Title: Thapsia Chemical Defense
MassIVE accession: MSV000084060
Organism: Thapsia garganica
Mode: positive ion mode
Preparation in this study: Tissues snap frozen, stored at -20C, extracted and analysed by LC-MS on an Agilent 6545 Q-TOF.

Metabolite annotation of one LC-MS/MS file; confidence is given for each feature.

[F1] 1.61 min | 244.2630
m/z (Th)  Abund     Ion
43.054    999       C3H7+
57.070    827       C4H9+
44.050    632       C2H6N+
41.038    607       C3H5+
71.086    134       C5H11+
62.059    105       C2H8NO+
45.032    70        C2H5O+
42.041    46
74.058    46
55.054    46        C4H7+
41.063    33
139.052   23
Call: Ion C15H34NO+, likely [M+H]+ of C15H33NO; structure open. Confidence 0.97.
Ranked candidates for C15H33NO [M+H]+: 2-(tridecan-2-ylamino)ethanol, CCCCCCCCCCCC(C)NCCO: 45%; 2-tridecoxyethanamine, CCCCCCCCCCCCCOCCN: 5%; something else: 50%

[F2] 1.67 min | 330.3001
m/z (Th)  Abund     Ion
87.044    999       C4H7O2+
330.300   755       precursor
270.279   555       C17H36NO+ loss of C2H4O2
88.075    301       C4H10NO+
244.263   81        C15H34NO+ loss of C4H6O2
148.096   78        C6H14NO3+
57.070    71        C4H9+
85.100    62        C6H13+
43.054    51        C3H7+
71.086    44        C5H11+
70.065    43        C4H8N+
43.018    41        C2H3O+
87.090    41
102.090   30
106.087   28
288.287   21
Call: Composition C19H40NO3+; not identified further. Confidence 0.98.
Ranked candidates for C19H39NO3 [M+H]+: CCCCCCCCCCCCCN(CCO)CCOC(C)=O (in silico): 14%; something else: 86%

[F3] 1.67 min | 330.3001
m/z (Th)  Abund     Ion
87.043    999       C4H7O2+
43.054    518       C3H7+
43.017    469       C2H3O+
88.075    397       C4H10NO+
57.070    388       C4H9+
70.065    281       C4H8N+
41.038    124       C3H5+
44.049    75        C2H6N+
102.091   61        C5H12NO+
71.085    56        C5H11+
42.033    51        C2H4N+
55.053    38
87.092    34
87.078    31
89.079    28
71.068    26
Call: Ion C19H40NO3+, likely [M+H]+ of C19H39NO3; structure open. Confidence 0.95.
Ranked candidates for C19H39NO3 [M+H]+: CCCCCCCCCCCCCN(CCO)CCOC(C)=O (in silico): 11%; something else: 89%

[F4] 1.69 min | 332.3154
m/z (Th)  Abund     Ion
70.065    999       C4H8N+
43.054    987       C3H7+
57.070    440       C4H9+
102.091   429       C5H12NO+
45.033    325       C2H5O+
44.050    320       C2H6N+
88.076    251       C4H10NO+
58.065    227       C3H8N+
233.011   156
199.979   155
74.059    148       C3H8NO+
89.046    127
77.038    115       C6H5+
69.070    111       C5H9+
45.053    110
150.954   107
189.022   105
80.007    101
71.085    100       C5H11+
56.049    99        C3H6N+
81.033    99        C5H5O+
150.968   96
63.021    94
72.081    93        C4H10N+
106.074   92
41.037    92
175.003   86
117.032   81
Call: Composition C19H42NO3+; not identified further. Confidence 1.00.
Ranked candidates: tris(2-hydroxyethyl)-tridecylazanium, CCCCCCCCCCCCC[N+](CCO)(CCO)CCO as [M]+: 30%; 2-[3-dodecoxypropyl(2-hydroxyethyl)amino]ethanol, CCCCCCCCCCCCOCCCN(CCO)CCO as [M+H]+: 8%; something else: 62%

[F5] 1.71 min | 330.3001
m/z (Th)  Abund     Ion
87.044    999       C4H7O2+
270.279   825       C17H36NO+ loss of C2H4O2
330.299   736       precursor
74.059    260       C3H8NO+
88.075    256       C4H10NO+
60.043    132
256.262   117       C16H34NO+ loss of C3H6O2
102.090   95
57.069    81        C4H9+
71.085    76        C5H11+
148.096   63        C6H14NO3+
70.064    62        C4H8N+
75.063    59
244.263   51        C15H34NO+ loss of C4H6O2
109.100   44        C8H13+
43.054    37
43.017    34
120.100   33
90.091    32
56.050    32
95.084    32
46.029    32
72.081    31
294.269   31
69.069    30
121.066   30
87.089    28
73.047    26
Call: Composition C19H40NO3+; not identified further. Confidence 0.98.
Ranked candidates for C19H39NO3 [M+H]+: CCCCCCCCCCCCCN(CCO)CCOC(C)=O (in silico): 14%; something else: 86%

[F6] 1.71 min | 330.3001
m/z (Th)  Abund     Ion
87.043    999       C4H7O2+
57.069    714       C4H9+
74.060    660       C3H8NO+
43.054    659       C3H7+
88.075    583       C4H10NO+
70.065    537       C4H8N+
43.017    447       C2H3O+
45.032    349       C2H5O+
44.049    282       C2H6N+
60.044    246       C2H6NO+
41.038    237       C3H5+
71.085    208       C5H11+
76.064    203
56.056    190
56.049    172       C3H6N+
75.063    142
55.052    115
102.088   94
106.086   92        C4H12NO2+
116.071   85        C5H10NO2+
61.043    80
242.249   80
97.100    76        C7H13+
83.084    68        C6H11+
58.029    61        C2H4NO+
129.069   59
57.033    59        C3H5O+
76.970    54
Call: Ion C19H40NO3+, likely [M+H]+ of C19H39NO3; structure open. Confidence 0.92.
Ranked candidates for C19H39NO3 [M+H]+: CCCCCCCCCCCCCN(CCO)CCOC(C)=O (in silico): 11%; something else: 89%

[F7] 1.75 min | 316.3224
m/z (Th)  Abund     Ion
316.323   999       precursor
106.086   249
88.075    113
57.069    84        C4H9+
298.310   67        C19H40NO+ loss of H2O
71.086    40        C5H11+
70.065    35
43.054    27        C3H7+
85.101    25        C6H13+
102.091   11
44.049    7
272.294   6
Call: Composition C19H42NO2+; not identified further. Confidence 1.00.

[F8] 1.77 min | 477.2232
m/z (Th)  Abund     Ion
81.070    999       C6H9+
95.085    988       C7H11+
181.050   971       C9H9O4+
137.132   751       C10H17+
133.061   692       C4H9N2O3+
209.044   642       C10H9O5+
87.055    519       C3H7N2O+
57.069    479       C4H9+
149.023   473       C8H5O3+
139.038   387       C7H7O3+
88.038    302       C3H6NO2+
137.059   284       C8H9O2+
69.069    248       C5H9+
105.033   242       C7H5O+
74.023    240       C2H4NO2+
109.101   197       C8H13+
151.039   188       C8H7O3+
121.028   176       C7H5O2+
191.034   176       C10H7O4+
189.091   169       C12H13O2+
67.055    155       C5H7+
70.028    145       C3H4NO+
177.018   139       C9H5O4+
123.042   135
218.045   121       C11H8NO4+
175.074   121       C11H11O2+
147.043   120       C9H7O2+
135.043   119       C8H7O2+
Call: Composition C24H33N2O8+; not identified further. Likely class: Carboxylic acids and derivatives. Confidence 0.93.

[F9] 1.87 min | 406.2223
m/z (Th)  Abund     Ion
137.132   999       C10H17+
151.038   513       C8H7O3+
123.044   316       C7H7O2+
81.069    306       C6H9+
209.044   214       C10H9O5+
163.039   164       C9H7O3+
130.049   136       C5H8NO3+
95.085    120       C7H11+
62.060    102       C2H8NO+
183.066   102       C9H11O4+
270.096   96        C12H16NO6+
195.065   71        C10H11O4+
109.101   66        C8H13+
44.049    63        C2H6N+
145.101   61        C11H13+
149.022   51        C8H5O3+
259.169   48        C17H23O2+
177.017   44        C9H5O4+
186.221   43
406.222   40        precursor
88.038    40
137.177   39
210.077   38
181.050   37
338.155   34
319.184   33
69.070    33
143.086   31
Call: Ion C22H32NO6+, likely [M+H]+ of C22H31NO6; structure open. Likely class: Prenol lipids. Confidence 0.97.

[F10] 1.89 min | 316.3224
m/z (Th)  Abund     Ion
43.054    999       C3H7+
57.070    583       C4H9+
70.065    528       C4H8N+
88.075    353       C4H10NO+
41.038    235       C3H5+
44.049    234       C2H6N+
71.085    155       C5H11+
42.033    136       C2H4N+
45.033    122       C2H5O+
106.086   59        C4H12NO2+
55.054    46        C4H7+
58.064    37
102.092   31
56.049    31
84.960    26
60.043    26
70.097    25
62.060    24
Call: Ion C19H42NO2+, likely [M+H]+ of C19H41NO2; structure open. Likely class: Organonitrogen compounds. Confidence 0.94.
Ranked candidates for C19H41NO2 [M+H]+: 2-[2-hydroxyethyl(pentadecyl)amino]ethanol, CCCCCCCCCCCCCCCN(CCO)CCO: 44%; 2-[2-hydroxyethyl(13-methyltetradecyl)amino]ethanol, CC(C)CCCCCCCCCCCCN(CCO)CCO: 4%; something else: 52%

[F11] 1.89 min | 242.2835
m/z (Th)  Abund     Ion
242.284   999       precursor
57.070    178       C4H9+
71.085    154       C5H11+
157.079   114
85.100    71        C6H13+
201.071   41
125.985   36
180.076   34
43.053    30
179.071   28
70.979    27
131.951   21
159.968   20
201.954   20
145.100   20
84.956    14
178.169   13
214.898   10
101.095   8
157.145   8
202.194   8
Call: Composition C16H36N+; not identified further. Likely class: Organonitrogen compounds. Confidence 0.99.

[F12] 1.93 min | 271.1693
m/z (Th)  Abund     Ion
211.148   999       C16H19+ loss of C2H4O2
271.171   423       precursor
239.143   132       C17H19O+ loss of CH4O
197.131   53        C15H17+ loss of C3H6O2
183.117   38
196.124   37
169.100   26
211.221   25
212.150   21
Call: Tentative composition C18H23O2+. Confidence 0.66.

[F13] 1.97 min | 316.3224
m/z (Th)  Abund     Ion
43.054    999       C3H7+
57.069    827       C4H9+
70.064    667       C4H8N+
88.074    512       C4H10NO+
41.037    489       C3H5+
71.085    377       C5H11+
42.033    258       C2H4N+
44.048    222
106.086   212       C4H12NO2+
45.033    211       C2H5O+
182.108   194
181.100   89
60.043    80        C2H6NO+
89.078    67
55.053    55        C4H7+
102.088   52
211.111   50
81.069    46        C6H9+
70.096    45
131.050   43
77.037    43
59.059    41
168.094   39
157.101   38
41.920    37
74.060    36
85.102    34
196.120   32
Call: Ion C19H42NO2+, likely [M+H]+ of C19H41NO2; structure open. Likely class: Organonitrogen compounds. Confidence 0.92.
Ranked candidates for C19H41NO2 [M+H]+: 2-[2-hydroxyethyl(pentadecyl)amino]ethanol, CCCCCCCCCCCCCCCN(CCO)CCO: 44%; 2-[2-hydroxyethyl(13-methyltetradecyl)amino]ethanol, CC(C)CCCCCCCCCCCCN(CCO)CCO: 4%; something else: 52%

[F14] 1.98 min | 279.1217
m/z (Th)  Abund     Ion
43.017    999       C2H3O+
129.069   942       C10H9+
105.070   746       C8H9+
128.061   725       C10H8+•
91.054    600       C7H7+
130.077   397       C10H10+•
115.053   390       C9H7+
77.038    352       C6H5+
145.100   314       C11H13+
79.054    283       C6H7+
143.085   222       C11H11+
55.018    219       C3H3O+
83.012    218       C4H3O2+
119.085   213       C9H11+
147.080   208       C10H11O+
117.069   204       C9H9+
93.069    177       C7H9+
81.069    173       C6H9+
158.070   173
141.069   173       C11H9+
144.092   161       C11H12+•
55.054    155       C4H7+
133.064   148       C9H9O+
155.084   146
116.061   139       C9H8+•
131.085   139       C10H11+
127.053   132
107.049   126       C7H7O+
Call: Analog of 3-methylidene-4-[(E)-3-methyl-4-(4-methyl-5-oxooxolan-2-yl)but-2-enyl]oxolan-2-one (C=C1C(=O)OCC1CC=C(C)CC1CC(C)C(=O)O1); mass difference +13.9793, +O -H2. (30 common, 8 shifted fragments) Formula C15H18O5, [M+H]+. Most simply CH2 oxidized to a carbonyl, position undetermined. The link is tentative.

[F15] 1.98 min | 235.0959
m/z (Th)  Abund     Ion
235.095   999       precursor
190.098   741       C12H14O2+•
149.096   673       C10H13O+ loss of C3H2O3
131.085   492       C10H11+
189.090   476       C12H13O2+ loss of CH2O2
175.075   470       C11H11O2+ loss of C2H4O2
43.017    330       C2H3O+
119.085   245       C9H11+
91.054    196       C7H7+
148.088   187       C10H12O+•
107.085   165       C8H11+
105.070   152       C8H9+
130.077   145       C10H10+•
145.101   129       C11H13+ loss of C2H2O4
191.105   119       C12H15O2+ loss of CO2
146.072   118       C10H10O+•
173.095   114       C12H13O+ loss of CH2O3
69.032    94        C4H5O+
104.060   83
121.101   73        C9H13+
93.069    72        C7H9+
192.077   66
132.088   64
132.051   63
109.063   61
147.078   54
59.048    50        C3H7O+
143.087   46
Call: Composition C13H15O4+; not identified further. Confidence 1.00.

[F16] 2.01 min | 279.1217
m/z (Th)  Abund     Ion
145.101   999       C11H13+
233.117   651       C14H17O3+ loss of CH2O2
171.080   647       C12H11O+
215.106   587       C14H15O2+ loss of CH2O2 + H2O
279.122   498       precursor
190.098   371       C12H14O2+•
191.106   370       C12H15O2+ loss of C3H4O3
163.111   190       C11H15O+
199.112   184       C14H15O+ loss of CH4O4
43.017    178       C2H3O+
235.097   162       C13H15O4+ loss of C2H4O
173.096   144       C12H13O+
261.111   113       C15H17O4+ loss of H2O
235.133   113       C14H19O3+ loss of CO2
251.126   112       C14H19O4+ loss of CO
237.112   97        C13H17O4+ loss of C2H2O
217.084   96
201.091   93        C13H13O2+ loss of C2H6O3
171.118   87
127.074   83        C7H11O2+
110.032   79
121.103   79
234.122   79
149.096   76        C10H13O+
109.063   76
107.048   71
202.092   68
144.091   66
Call: Ion C15H19O5+, likely [M+H]+ of C15H18O5; structure open. Confidence 0.96.

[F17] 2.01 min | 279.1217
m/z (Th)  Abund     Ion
43.017    999       C2H3O+
129.071   998       C10H9+
105.070   908       C8H9+
145.101   656       C11H13+
130.078   566       C10H10+•
91.052    495
128.062   470       C10H8+•
107.048   437       C7H7O+
146.072   415       C10H10O+•
117.069   353       C9H9+
81.070    295       C6H9+
155.084   253       C12H11+
154.078   239       C12H10+•
156.095   238
79.056    237
171.082   230
175.075   218       C11H11O2+
121.100   207       C9H13+
143.083   205
127.052   204
121.066   184
158.073   177       C11H10O+•
95.085    162       C7H11+
118.072   153
159.114   148
107.085   120       C8H11+
73.029    113       C3H5O2+
111.043   112
Call: Composition C15H19O5+; not identified further. Confidence 1.00.

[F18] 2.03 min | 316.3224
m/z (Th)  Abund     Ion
316.321   999       precursor
106.086   277       C4H12NO2+
88.075    132       C4H10NO+
57.069    94        C4H9+
298.310   69        C19H40NO+ loss of H2O
70.064    33        C4H8N+
298.273   31
60.044    29        C2H6NO+
256.266   24
69.069    21        C5H9+
71.087    21        C5H11+
137.058   19
58.064    19        C3H8N+
44.048    18
85.101    17        C6H13+
91.054    17
43.053    16
107.089   16
116.069   15
234.041   13
201.885   12
280.260   12
55.053    12
298.742   11
299.315   8
71.048    7
98.977    7
60.087    6
Call: Composition C19H42NO2+; not identified further. Confidence 1.00.
Ranked candidates: 2-[2-hydroxyethyl(pentadecyl)amino]ethanol, CCCCCCCCCCCCCCCN(CCO)CCO as [M+H]+: 53%; FA 19:0, CCCCCCCCCCCCCCCCCCC(=O)O as [M+NH4]+: 4%; something else: 43%

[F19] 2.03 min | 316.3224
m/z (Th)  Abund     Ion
70.064    999       C4H8N+
43.054    872       C3H7+
57.069    758       C4H9+
71.085    429       C5H11+
42.033    410       C2H4N+
88.075    355       C4H10NO+
60.045    311       C2H6NO+
41.038    233       C3H5+
44.048    226       C2H6N+
106.086   110       C4H12NO2+
69.068    103
85.102    103
72.937    102
68.049    102       C4H6N+
128.063   99
98.976    95
55.054    90        C4H7+
180.901   85
58.063    83
82.063    67
182.106   60
55.018    57
70.104    38
316.321   29        precursor
45.032    26
60.074    23
102.089   22
Call: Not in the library, but it fragments like 2,2'-(Tetradecylimino)diethanol (CCCCCCCCCCCCCCN(CCO)CCO) offset by +14.0157 = +CH2. 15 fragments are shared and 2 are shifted. That gives C19H41NO2 ([M+H]+). Reads as one more CH2 (methylated form or homolog). The link is tentative.

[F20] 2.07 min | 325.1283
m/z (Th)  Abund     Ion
43.017    999       C2H3O+
137.059   498       C8H9O2+
133.064   359       C9H9O+
118.040   168       C8H6O+•
81.069    163       C6H9+
90.047    147       C7H6+•
43.053    145
91.053    145       C7H7+
109.064   126       C7H9O+
122.036   113       C7H6O2+•
176.048   110
103.054   92        C8H7+
79.052    81
41.038    73        C3H5+
123.082   73
108.056   73
91.090    71
94.041    71
107.086   69        C8H11+
156.995   66
71.048    65        C4H7O+
132.055   65
77.039    62        C6H5+
131.084   60        C10H11+
149.060   60        C9H9O2+
159.043   57        C10H7O2+
107.048   56        C7H7O+
164.045   54
Call: Ion C16H21O7+, likely [M+H]+ of C16H20O7; structure open. Confidence 0.95.

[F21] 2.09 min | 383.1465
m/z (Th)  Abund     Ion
351.120   999       C19H20NaO5+ loss of CH4O
215.031   239       C10H8NaO4+
339.156   206       C19H24NaO4+ loss of CO2
214.024   137       C10H7NaO4+•
311.161   99        C18H24NaO3+ loss of C2O3
383.145   73        precursor
352.121   71
231.079   50
161.060   49        C10H9O2+
291.100   43
259.071   41
199.073   39
137.059   39
365.135   35
351.214   32
260.082   27
225.127   26
145.065   26
66.980    24
263.107   24
136.931   21
93.072    20
Call: Ion C20H24NaO6+, likely [M+Na]+ of C20H24O6; structure open. Confidence 0.92.

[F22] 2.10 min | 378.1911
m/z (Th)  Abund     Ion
283.132   999       C18H19O3+ loss of C2H9NO3
237.128   955       C17H17O+
269.211   734
325.237   606
255.138   379       C17H19O2+
223.206   372
257.119   361       C19H15N+•
343.247   318
209.132   297       C16H17+
225.128   265       C16H17O+
299.127   253       C18H19O4+ loss of C2H9NO2
227.144   233       C16H19O+
197.134   195
81.070    173       C6H9+
211.075   159
199.148   149       C15H19+
311.128   142       C19H19O4+ loss of CH9NO2
243.101   141       C15H15O3+
157.099   136
271.133   134       C17H19O3+
195.113   130
271.169   129       C18H23O2+
193.049   124       C10H9O4+
265.123   121       C18H17O2+
207.117   121       C16H15+
285.146   119       C18H21O3+ loss of C2H7NO3
239.146   110
205.192   109
Call: Composition C20H28NO6+; not identified further. Confidence 0.96.
